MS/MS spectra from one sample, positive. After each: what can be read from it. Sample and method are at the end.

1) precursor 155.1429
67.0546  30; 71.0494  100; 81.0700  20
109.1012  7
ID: The ion is C10H19O+. (p = 1.00). It comes off at 3.5 min.
Peak assignments: m/z 109.1012 C8H13+ (C2H6O lost); m/z 81.0700 C6H9+ (C4H10O lost); m/z 71.0494 C4H7O+ (C6H12 lost); m/z 67.0546 C5H7+ (C5H12O lost)

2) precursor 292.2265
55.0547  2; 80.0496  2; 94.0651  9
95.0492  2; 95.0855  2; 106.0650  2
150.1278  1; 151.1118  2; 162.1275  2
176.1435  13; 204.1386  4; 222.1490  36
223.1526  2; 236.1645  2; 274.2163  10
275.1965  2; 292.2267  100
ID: The ion is C18H30NO2+. (p = 0.99). It comes off at 3.0 min.
Peak assignments: m/z 292.2267 C18H30NO2+ (precursor); m/z 274.2163 C18H28NO+ (H2O lost); m/z 236.1645 C14H22NO2+ (C4H8 lost); m/z 222.1490 C13H20NO2+ (C5H10 lost); m/z 204.1386 C13H18NO+ (C5H12O lost); m/z 176.1435 C12H18N+; m/z 162.1275 C11H16N+; m/z 151.1118 C10H15O+; m/z 150.1278 C10H16N+; m/z 106.0650 C7H8N+; m/z 95.0855 C7H11+; m/z 95.0492 C6H7O+; m/z 94.0651 C6H8N+; m/z 80.0496 C5H6N+; m/z 55.0547 C4H7+

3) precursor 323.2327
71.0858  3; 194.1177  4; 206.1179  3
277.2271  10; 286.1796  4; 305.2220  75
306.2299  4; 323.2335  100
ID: Level 4: C18H30N2O3 | [M+H]+. It comes off at 3.3 min.
Peak assignments: m/z 323.2335 C18H31N2O3+ (precursor); m/z 305.2220 C18H29N2O2+ (H2O lost); m/z 277.2271 C17H29N2O+ (CH2O2 lost); m/z 206.1179 C12H16NO2+; m/z 194.1177 C11H16NO2+; m/z 71.0858 C5H11+

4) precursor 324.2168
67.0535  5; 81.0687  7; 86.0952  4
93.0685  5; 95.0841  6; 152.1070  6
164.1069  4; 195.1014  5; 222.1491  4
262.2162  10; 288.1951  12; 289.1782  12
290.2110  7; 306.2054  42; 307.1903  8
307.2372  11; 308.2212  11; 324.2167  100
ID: The ion is C18H30NO4+. (p = 0.99). It comes off at 3.0 min.
Peak assignments: m/z 324.2167 C18H30NO4+ (precursor); m/z 307.1903 C18H27O4+ (NH3 lost); m/z 306.2054 C18H28NO3+ (H2O lost); m/z 289.1782 C18H25O3+ (H2O + NH3 lost); m/z 288.1951 C18H26NO2+ (2 H2O lost); m/z 262.2162 C17H28NO+ (CH2O3 lost); m/z 222.1491 C13H20NO2+; m/z 195.1014 C11H15O3+; m/z 164.1069 C10H14NO+; m/z 152.1070 C9H14NO+; m/z 67.0535 C5H7+

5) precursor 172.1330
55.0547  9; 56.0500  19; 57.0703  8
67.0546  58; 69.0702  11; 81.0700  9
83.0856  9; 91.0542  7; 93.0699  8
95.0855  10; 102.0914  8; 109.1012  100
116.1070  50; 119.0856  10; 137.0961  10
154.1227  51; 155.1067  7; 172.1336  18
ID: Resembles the [M+H]+ spectrum of FA 9:2 (m/z 155.1067); the precursor differs by +H3N. Ion formula C9H18NO2+. Suggests ammonia added, most simply the ammonium adduct of the same compound. The scaffold is a hypothesis. It comes off at 3.2 min.
Peak assignments: m/z 172.1336 C9H18NO2+ (precursor); m/z 155.1067 C9H15O2+ (NH3 lost); m/z 154.1227 C9H16NO+ (H2O lost); m/z 137.0961 C9H13O+ (H2O + NH3 lost); m/z 119.0856 C9H11+ (2 H2O + NH3 lost); m/z 116.1070 C6H14NO+ (C3H4O lost); m/z 109.1012 C8H13+ (CH5NO2 lost); m/z 102.0914 C5H12NO+ (C4H6O lost); m/z 95.0855 C7H11+ (C2H7NO2 lost); m/z 93.0699 C7H9+ (C2H9NO2 lost); m/z 91.0542 C7H7+ (C2H11NO2 lost); m/z 83.0856 C6H11+ (C3H7NO2 lost); m/z 81.0700 C6H9+ (C3H9NO2 lost); m/z 69.0702 C5H9+; m/z 67.0546 C5H7+; m/z 57.0703 C4H9+; m/z 55.0547 C4H7+

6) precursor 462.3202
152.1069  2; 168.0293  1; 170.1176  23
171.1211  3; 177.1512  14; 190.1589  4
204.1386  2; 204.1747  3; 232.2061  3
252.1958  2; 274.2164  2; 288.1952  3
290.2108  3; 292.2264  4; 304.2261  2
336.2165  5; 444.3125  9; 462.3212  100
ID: Best ion formula, uncertain: C27H44NO5+. (p = 0.83). It comes off at 3.4 min.
Peak assignments: m/z 462.3212 C27H44NO5+ (precursor); m/z 444.3125 C27H42NO4+ (H2O lost); m/z 336.2165 C19H30NO4+; m/z 304.2261 C19H30NO2+; m/z 292.2264 C18H30NO2+; m/z 290.2108 C18H28NO2+; m/z 288.1952 C18H26NO2+; m/z 274.2164 C18H28NO+; m/z 252.1958 C15H26NO2+; m/z 232.2061 C16H26N+; m/z 204.1747 C14H22N+; m/z 204.1386 C13H18NO+; m/z 190.1589 C13H20N+; m/z 177.1512 C12H19N+•; m/z 170.1176 C9H16NO2+; m/z 168.0293 C7H6NO4+; m/z 152.1069 C9H14NO+

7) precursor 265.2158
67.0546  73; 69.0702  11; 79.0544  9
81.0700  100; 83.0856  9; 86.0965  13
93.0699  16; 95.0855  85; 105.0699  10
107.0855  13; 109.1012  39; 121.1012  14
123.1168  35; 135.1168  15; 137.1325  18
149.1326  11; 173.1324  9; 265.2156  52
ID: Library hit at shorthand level: FA 17:2;O | C17H30O3 | [M+H-H2O]+. It comes off at 3.1 min.
Peak assignments: m/z 265.2156 C17H29O2+ (precursor); m/z 149.1326 C11H17+; m/z 137.1325 C10H17+; m/z 135.1168 C10H15+; m/z 123.1168 C9H15+; m/z 109.1012 C8H13+; m/z 107.0855 C8H11+; m/z 105.0699 C8H9+; m/z 95.0855 C7H11+; m/z 93.0699 C7H9+; m/z 83.0856 C6H11+; m/z 81.0700 C6H9+; m/z 79.0544 C6H7+; m/z 69.0702 C5H9+; m/z 67.0546 C5H7+

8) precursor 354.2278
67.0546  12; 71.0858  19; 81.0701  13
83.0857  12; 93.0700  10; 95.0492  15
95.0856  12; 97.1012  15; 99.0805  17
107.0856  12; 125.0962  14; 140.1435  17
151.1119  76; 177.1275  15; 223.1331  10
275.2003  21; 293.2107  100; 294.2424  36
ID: Best ion formula, uncertain: C19H32NO5+. (p = 0.77). It comes off at 3.3 min.
Peak assignments: m/z 293.2107 C18H29O3+ (CH3NO2 lost); m/z 275.2003 C18H27O2+ (CH5NO3 lost); m/z 223.1331 C13H19O3+; m/z 177.1275 C12H17O+; m/z 151.1119 C10H15O+; m/z 140.1435 C9H18N+; m/z 125.0962 C8H13O+; m/z 107.0856 C8H11+; m/z 99.0805 C6H11O+; m/z 97.1012 C7H13+; m/z 95.0856 C7H11+; m/z 95.0492 C6H7O+; m/z 93.0700 C7H9+; m/z 83.0857 C6H11+; m/z 81.0701 C6H9+; m/z 71.0858 C5H11+; m/z 67.0546 C5H7+

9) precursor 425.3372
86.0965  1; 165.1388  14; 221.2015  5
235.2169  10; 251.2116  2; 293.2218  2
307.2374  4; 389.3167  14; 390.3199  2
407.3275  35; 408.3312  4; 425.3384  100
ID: Likely formula C24H44N2O4 ([M+H]+, ion C24H45N2O4+). (p = 0.71). It comes off at 3.1 min.
Peak assignments: m/z 425.3384 C24H45N2O4+ (precursor); m/z 407.3275 C24H43N2O3+ (H2O lost); m/z 389.3167 C24H41N2O2+ (2 H2O lost); m/z 307.2374 C18H31N2O2+; m/z 293.2218 C17H29N2O2+; m/z 251.2116 C15H27N2O+; m/z 235.2169 C15H27N2+; m/z 221.2015 C14H25N2+; m/z 165.1388 C10H17N2+; m/z 86.0965 C5H12N+

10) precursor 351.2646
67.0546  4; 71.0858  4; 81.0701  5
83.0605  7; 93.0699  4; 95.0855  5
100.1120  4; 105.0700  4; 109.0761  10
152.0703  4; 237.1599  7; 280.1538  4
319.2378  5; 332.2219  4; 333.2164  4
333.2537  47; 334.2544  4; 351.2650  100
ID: Best ion formula, uncertain: C20H35N2O3+. (p = 0.83). It comes off at 3.0 min.
Peak assignments: m/z 351.2650 C20H35N2O3+ (precursor); m/z 333.2537 C20H33N2O2+ (H2O lost); m/z 319.2378 C19H31N2O2+ (CH4O lost); m/z 237.1599 C13H21N2O2+; m/z 152.0703 C8H10NO2+; m/z 109.0761 C6H9N2+; m/z 105.0700 C8H9+; m/z 100.1120 C6H14N+; m/z 95.0855 C7H11+; m/z 93.0699 C7H9+; m/z 83.0605 C4H7N2+; m/z 81.0701 C6H9+; m/z 71.0858 C5H11+; m/z 67.0546 C5H7+

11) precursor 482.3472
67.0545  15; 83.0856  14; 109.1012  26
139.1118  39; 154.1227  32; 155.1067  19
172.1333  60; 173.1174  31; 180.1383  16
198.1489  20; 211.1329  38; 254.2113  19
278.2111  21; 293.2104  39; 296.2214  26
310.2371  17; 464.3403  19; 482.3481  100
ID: Formula C27H47NO6 ([M+H]+), rings plus double bonds: 5. No structure assigned. It comes off at 3.1 min.
Peak assignments: m/z 482.3481 C27H48NO6+ (precursor); m/z 310.2371 C18H32NO3+; m/z 296.2214 C17H30NO3+; m/z 293.2104 C18H29O3+; m/z 278.2111 C17H28NO2+; m/z 254.2113 C15H28NO2+; m/z 211.1329 C12H19O3+; m/z 198.1489 C11H20NO2+; m/z 180.1383 C11H18NO+; m/z 173.1174 C9H17O3+; m/z 172.1333 C9H18NO2+; m/z 155.1067 C9H15O2+; m/z 154.1227 C9H16NO+; m/z 139.1118 C9H15O+; m/z 109.1012 C8H13+; m/z 83.0856 C6H11+; m/z 67.0545 C5H7+

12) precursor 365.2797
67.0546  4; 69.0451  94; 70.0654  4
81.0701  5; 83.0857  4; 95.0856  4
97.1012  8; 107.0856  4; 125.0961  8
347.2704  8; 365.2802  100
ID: Likely formula C21H36N2O3 ([M+H]+, ion C21H37N2O3+). (p = 0.78). It comes off at 3.3 min.
Peak assignments: m/z 365.2802 C21H37N2O3+ (precursor); m/z 347.2704 C21H35N2O2+ (H2O lost); m/z 125.0961 C8H13O+; m/z 107.0856 C8H11+; m/z 97.1012 C7H13+; m/z 95.0856 C7H11+; m/z 83.0857 C6H11+; m/z 81.0701 C6H9+; m/z 70.0654 C4H8N+; m/z 69.0451 C3H5N2+; m/z 67.0546 C5H7+

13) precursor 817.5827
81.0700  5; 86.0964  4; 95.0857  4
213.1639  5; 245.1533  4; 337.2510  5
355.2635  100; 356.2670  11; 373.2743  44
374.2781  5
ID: The ion is C48H81O10+. (p = 1.00). It comes off at 3.4 min.
Ranked candidates for C24H40O5 [2M+H]+: cholic acid, CC(CCC(=O)O)C1CCC2C3C(O)CC4CC(O)CCC4(C)C3CC(O)C12C (30%); not listed (70%)
Peak assignments: m/z 373.2743 C24H37O3+; m/z 355.2635 C24H35O2+; m/z 337.2510 C24H33O+; m/z 245.1533 C16H21O2+; m/z 213.1639 C16H21+; m/z 95.0857 C7H11+; m/z 81.0700 C6H9+

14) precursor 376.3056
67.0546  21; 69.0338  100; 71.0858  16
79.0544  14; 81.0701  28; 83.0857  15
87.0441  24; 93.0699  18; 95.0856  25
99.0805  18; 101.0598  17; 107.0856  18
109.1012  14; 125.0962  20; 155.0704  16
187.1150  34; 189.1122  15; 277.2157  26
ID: The ion is C20H42NO5+. Another ion of the same compound would help confirm this. (p = 0.95). It comes off at 3.1 min.
Peak assignments: m/z 277.2157 C18H29O2+ (C2H13NO3 lost); m/z 189.1122 C9H17O4+; m/z 155.0704 C8H11O3+; m/z 125.0962 C8H13O+; m/z 109.1012 C8H13+; m/z 107.0856 C8H11+; m/z 101.0598 C5H9O2+; m/z 99.0805 C6H11O+; m/z 95.0856 C7H11+; m/z 93.0699 C7H9+; m/z 87.0441 C4H7O2+; m/z 83.0857 C6H11+; m/z 81.0701 C6H9+; m/z 79.0544 C6H7+; m/z 71.0858 C5H11+; m/z 69.0338 C4H5O+; m/z 67.0546 C5H7+

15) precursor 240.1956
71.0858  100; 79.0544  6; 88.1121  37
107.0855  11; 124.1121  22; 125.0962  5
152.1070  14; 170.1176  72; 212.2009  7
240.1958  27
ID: Level 3: related to the [M+H-H2O]+ ion of 3-hydroxynonanoyl amylamine, CCCCCCC(O)CC(=O)NCCCCC, with +O -H2 (+13.9793 Da). Ion formula C14H26NO2+. The formula is firmer than the structure. It comes off at 3.1 min.
Peak assignments: m/z 240.1958 C14H26NO2+ (precursor); m/z 170.1176 C9H16NO2+ (C5H10 lost); m/z 125.0962 C8H13O+; m/z 107.0855 C8H11+; m/z 88.1121 C5H14N+; m/z 79.0544 C6H7+; m/z 71.0858 C5H11+

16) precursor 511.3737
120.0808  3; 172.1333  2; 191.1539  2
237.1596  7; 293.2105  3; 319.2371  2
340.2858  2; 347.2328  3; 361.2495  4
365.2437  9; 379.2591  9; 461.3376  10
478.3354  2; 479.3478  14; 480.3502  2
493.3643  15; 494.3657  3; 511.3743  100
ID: Best ion formula, uncertain: C28H51N2O6+. (p = 0.80). It comes off at 3.2 min.
Peak assignments: m/z 511.3743 C28H51N2O6+ (precursor); m/z 493.3643 C28H49N2O5+ (H2O lost); m/z 479.3478 C27H47N2O5+ (CH4O lost); m/z 461.3376 C27H45N2O4+ (CH6O2 lost); m/z 379.2591 C21H35N2O4+; m/z 365.2437 C20H33N2O4+; m/z 340.2858 C20H38NO3+; m/z 319.2371 C19H31N2O2+; m/z 293.2105 C18H29O3+; m/z 237.1596 C13H21N2O2+; m/z 191.1539 C12H19N2+; m/z 172.1333 C9H18NO2+; m/z 120.0808 C8H10N+

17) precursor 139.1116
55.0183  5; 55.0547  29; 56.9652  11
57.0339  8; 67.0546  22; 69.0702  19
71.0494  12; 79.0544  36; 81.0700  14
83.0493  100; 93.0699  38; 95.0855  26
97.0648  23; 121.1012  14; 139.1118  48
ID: The ion is C9H15O+. (p = 1.00) Co-elutes with scan 11, which gives this ion as a fragment: possibly formed in the source. It comes off at 3.2 min.
Peak assignments: m/z 139.1118 C9H15O+ (precursor); m/z 97.0648 C6H9O+ (C3H6 lost); m/z 95.0855 C7H11+ (C2H4O lost); m/z 93.0699 C7H9+ (C2H6O lost); m/z 83.0493 C5H7O+ (C4H8 lost); m/z 81.0700 C6H9+ (C3H6O lost); m/z 79.0544 C6H7+ (C3H8O lost); m/z 71.0494 C4H7O+ (C5H8 lost); m/z 69.0702 C5H9+ (C4H6O lost); m/z 67.0546 C5H7+ (C4H8O lost); m/z 57.0339 C3H5O+ (C6H10 lost); m/z 55.0547 C4H7+ (C5H8O lost); m/z 55.0183 C3H3O+ (C6H12 lost)

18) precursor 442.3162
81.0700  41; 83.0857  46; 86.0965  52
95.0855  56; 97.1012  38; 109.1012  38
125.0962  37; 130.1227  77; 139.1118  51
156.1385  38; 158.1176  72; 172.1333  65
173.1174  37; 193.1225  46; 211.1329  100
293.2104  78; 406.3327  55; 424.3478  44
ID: The ion is C24H44NO6+. (p = 0.95). It comes off at 3.4 min.
Peak assignments: m/z 293.2104 C18H29O3+; m/z 211.1329 C12H19O3+; m/z 193.1225 C12H17O2+; m/z 173.1174 C9H17O3+; m/z 172.1333 C9H18NO2+; m/z 158.1176 C8H16NO2+; m/z 156.1385 C9H18NO+; m/z 139.1118 C9H15O+; m/z 130.1227 C7H16NO+; m/z 125.0962 C8H13O+; m/z 109.1012 C8H13+; m/z 97.1012 C7H13+; m/z 95.0855 C7H11+; m/z 86.0965 C5H12N+; m/z 83.0857 C6H11+; m/z 81.0700 C6H9+

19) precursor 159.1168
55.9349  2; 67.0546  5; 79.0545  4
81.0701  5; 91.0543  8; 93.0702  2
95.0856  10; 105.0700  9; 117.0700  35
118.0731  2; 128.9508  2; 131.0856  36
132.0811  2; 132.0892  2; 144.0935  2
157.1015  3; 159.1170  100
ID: The ion is C12H15+. (p = 1.00). It comes off at 3.1 min.
Peak assignments: m/z 159.1170 C12H15+ (precursor); m/z 131.0856 C10H11+ (C2H4 lost); m/z 117.0700 C9H9+ (C3H6 lost); m/z 105.0700 C8H9+ (C4H6 lost); m/z 95.0856 C7H11+ (C5H4 lost); m/z 93.0702 C7H9+ (C5H6 lost); m/z 91.0543 C7H7+ (C5H8 lost); m/z 81.0701 C6H9+ (C6H6 lost); m/z 79.0545 C6H7+ (C6H8 lost); m/z 67.0546 C5H7+ (C7H8 lost)

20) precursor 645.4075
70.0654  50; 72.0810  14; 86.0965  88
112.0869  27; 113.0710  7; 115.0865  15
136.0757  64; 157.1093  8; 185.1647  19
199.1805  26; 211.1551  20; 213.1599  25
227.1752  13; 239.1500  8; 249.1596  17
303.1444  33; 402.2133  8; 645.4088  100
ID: Likely formula C32H52N8O6 ([M+H]+, ion C32H53N8O6+). Likely class: Carboxylic acids and derivatives. (p = 0.97). It comes off at 3.0 min.
Peak assignments: m/z 645.4088 C32H53N8O6+ (precursor); m/z 402.2133 C20H28N5O4+; m/z 303.1444 C15H19N4O3+; m/z 249.1596 C14H21N2O2+; m/z 227.1752 C12H23N2O2+; m/z 213.1599 C11H21N2O2+; m/z 211.1551 C10H19N4O+; m/z 199.1805 C11H23N2O+; m/z 185.1647 C10H21N2O+; m/z 157.1093 C6H13N4O+; m/z 136.0757 C8H10NO+; m/z 115.0865 C5H11N2O+; m/z 113.0710 C5H9N2O+; m/z 112.0869 C5H10N3+; m/z 86.0965 C5H12N+; m/z 72.0810 C4H10N+; m/z 70.0654 C4H8N+

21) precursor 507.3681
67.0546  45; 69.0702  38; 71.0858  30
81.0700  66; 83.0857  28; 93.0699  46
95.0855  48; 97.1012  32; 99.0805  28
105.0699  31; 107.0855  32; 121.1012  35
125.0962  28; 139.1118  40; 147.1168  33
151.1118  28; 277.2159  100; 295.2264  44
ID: The ion is C30H51O6+. (p = 0.98). It comes off at 3.1 min.
Peak assignments: m/z 295.2264 C18H31O3+; m/z 277.2159 C18H29O2+; m/z 151.1118 C10H15O+; m/z 147.1168 C11H15+; m/z 139.1118 C9H15O+; m/z 125.0962 C8H13O+; m/z 107.0855 C8H11+; m/z 105.0699 C8H9+; m/z 99.0805 C6H11O+; m/z 97.1012 C7H13+; m/z 95.0855 C7H11+; m/z 93.0699 C7H9+; m/z 83.0857 C6H11+; m/z 81.0700 C6H9+; m/z 71.0858 C5H11+; m/z 69.0702 C5H9+; m/z 67.0546 C5H7+

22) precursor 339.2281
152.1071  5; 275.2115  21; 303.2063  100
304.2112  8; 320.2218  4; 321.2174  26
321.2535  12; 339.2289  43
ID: The ion is C18H31N2O4+. (p = 0.98). It comes off at 3.0 min.
Peak assignments: m/z 339.2289 C18H31N2O4+ (precursor); m/z 321.2174 C18H29N2O3+ (H2O lost); m/z 303.2063 C18H27N2O2+ (2 H2O lost); m/z 275.2115 C17H27N2O+ (CH2O2 + H2O lost); m/z 152.1071 C9H14NO+

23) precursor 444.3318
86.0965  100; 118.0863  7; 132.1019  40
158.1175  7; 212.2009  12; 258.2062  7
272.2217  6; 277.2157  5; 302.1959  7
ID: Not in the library, but it fragments like 3-hydroxyhexadecanoyl leucine (CCCCCCCCCCCCCC(O)CC(=O)NC(CC(C)C)C(=O)O) offset by +58.0055 = +C2H2O2. So [M+H]+ of C24H45NO6. The scaffold is a hypothesis. It comes off at 3.2 min.
Peak assignments: m/z 132.1019 C6H14NO2+; m/z 86.0965 C5H12N+

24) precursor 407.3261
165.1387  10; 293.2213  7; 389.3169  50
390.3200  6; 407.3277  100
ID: The ion is C24H43N2O3+. (p = 0.99). It comes off at 3.5 min.
Peak assignments: m/z 407.3277 C24H43N2O3+ (precursor); m/z 389.3169 C24H41N2O2+ (H2O lost); m/z 293.2213 C17H29N2O2+; m/z 165.1387 C10H17N2+

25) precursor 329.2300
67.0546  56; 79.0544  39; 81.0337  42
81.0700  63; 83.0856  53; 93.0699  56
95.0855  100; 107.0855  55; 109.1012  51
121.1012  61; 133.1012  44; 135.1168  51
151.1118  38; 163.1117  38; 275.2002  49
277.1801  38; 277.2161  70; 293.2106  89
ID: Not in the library, but it fragments like FA 18:3;O offset by +34.0055 = +H2O2. Ion C18H33O5+, neutral C18H32O5. Treat the relationship as a lead only. It comes off at 3.3 min.
Peak assignments: m/z 163.1117 C11H15O+; m/z 151.1118 C10H15O+; m/z 135.1168 C10H15+; m/z 133.1012 C10H13+; m/z 109.1012 C8H13+; m/z 107.0855 C8H11+; m/z 95.0855 C7H11+; m/z 93.0699 C7H9+; m/z 83.0856 C6H11+; m/z 81.0700 C6H9+; m/z 81.0337 C5H5O+; m/z 79.0544 C6H7+; m/z 67.0546 C5H7+

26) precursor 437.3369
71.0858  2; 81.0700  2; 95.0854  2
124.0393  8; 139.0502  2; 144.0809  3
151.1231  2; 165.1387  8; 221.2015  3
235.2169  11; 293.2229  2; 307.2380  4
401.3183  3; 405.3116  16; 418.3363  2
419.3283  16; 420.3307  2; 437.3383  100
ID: Best ion formula, uncertain: C25H45N2O4+. (p = 0.55). It comes off at 3.5 min.
Peak assignments: m/z 437.3383 C25H45N2O4+ (precursor); m/z 419.3283 C25H43N2O3+ (H2O lost); m/z 405.3116 C24H41N2O3+ (CH4O lost); m/z 401.3183 C25H41N2O2+ (2 H2O lost); m/z 307.2380 C18H31N2O2+; m/z 293.2229 C17H29N2O2+; m/z 235.2169 C15H27N2+; m/z 221.2015 C14H25N2+; m/z 165.1387 C10H17N2+; m/z 151.1231 C9H15N2+; m/z 144.0809 C10H10N+; m/z 139.0502 C6H7N2O2+; m/z 124.0393 C6H6NO2+; m/z 95.0854 C7H11+; m/z 81.0700 C6H9+; m/z 71.0858 C5H11+

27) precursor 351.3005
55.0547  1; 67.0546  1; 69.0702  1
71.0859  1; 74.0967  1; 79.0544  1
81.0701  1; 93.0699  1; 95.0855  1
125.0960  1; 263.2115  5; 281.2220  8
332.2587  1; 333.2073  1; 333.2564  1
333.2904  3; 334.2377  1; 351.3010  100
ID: Best ion formula, uncertain: C21H39N2O2+. (p = 0.89). It comes off at 3.4 min.
Peak assignments: m/z 351.3010 C21H39N2O2+ (precursor); m/z 333.2904 C21H37N2O+ (H2O lost); m/z 281.2220 C16H29N2O2+ (C5H10 lost); m/z 263.2115 C16H27N2O+ (C5H12O lost); m/z 125.0960 C8H13O+; m/z 95.0855 C7H11+; m/z 93.0699 C7H9+; m/z 81.0701 C6H9+; m/z 79.0544 C6H7+; m/z 74.0967 C4H12N+; m/z 71.0859 C5H11+; m/z 69.0702 C5H9+; m/z 67.0546 C5H7+; m/z 55.0547 C4H7+

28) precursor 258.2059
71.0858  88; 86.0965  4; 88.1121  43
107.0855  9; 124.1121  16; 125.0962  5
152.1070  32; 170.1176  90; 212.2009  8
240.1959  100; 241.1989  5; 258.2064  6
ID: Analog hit: 3-hydroxynonanoyl amylamine | CCCCCCC(O)CC(=O)NCCCCC | [M+H]+ | delta +13.9793 | +O -H2. Likely C14H27NO3, observed as [M+H]+. The link is tentative. It comes off at 3.1 min.
Peak assignments: m/z 258.2064 C14H28NO3+ (precursor); m/z 240.1959 C14H26NO2+ (H2O lost); m/z 170.1176 C9H16NO2+ (C5H12O lost); m/z 88.1121 C5H14N+; m/z 71.0858 C5H11+

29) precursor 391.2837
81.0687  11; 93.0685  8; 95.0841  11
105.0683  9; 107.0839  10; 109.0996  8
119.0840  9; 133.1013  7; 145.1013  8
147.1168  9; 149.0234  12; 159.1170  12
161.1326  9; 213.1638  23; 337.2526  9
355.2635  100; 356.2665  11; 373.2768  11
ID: cholic acid, CC(CCC(=O)O)C1CCC2C3C(O)CC4CC(O)CCC4(C)C3CC(O)C12C or a close isomer (C24H40O5, [M+H-H2O]+). (p = 0.94). It comes off at 3.4 min.
Ranked candidates: 3alpha,12alpha-Dihydroxy-5beta-chol-8-en-24-oic Acid, CC(CCC(=O)O)C1CCC2C3=C(CC(O)C21C)C1(C)CCC(O)CC1CC3 as [M+H]+ (16%); cholic acid, CC(CCC(=O)O)C1CCC2C3C(O)CC4CC(O)CCC4(C)C3CC(O)C12C as [M+H-H2O]+ (10%); avicholic acid, CC(CCC(=O)O)C1C(O)CC2C3C(O)CC4CC(O)CCC4(C)C3CCC21C as [M+H-H2O]+ (3%); not listed (71%)
Peak assignments: m/z 355.2635 C24H35O2+ (2 H2O lost); m/z 337.2526 C24H33O+ (3 H2O lost); m/z 213.1638 C16H21+; m/z 161.1326 C12H17+; m/z 159.1170 C12H15+; m/z 149.0234 C8H5O3+; m/z 147.1168 C11H15+; m/z 145.1013 C11H13+; m/z 133.1013 C10H13+

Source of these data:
Source given for the study: environmental samples
MS platform: Q Exactive
Preparation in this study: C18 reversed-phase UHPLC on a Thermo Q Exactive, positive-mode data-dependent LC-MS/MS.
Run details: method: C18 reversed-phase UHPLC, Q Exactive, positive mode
Title: EMP 500 Metabolomics
MassIVE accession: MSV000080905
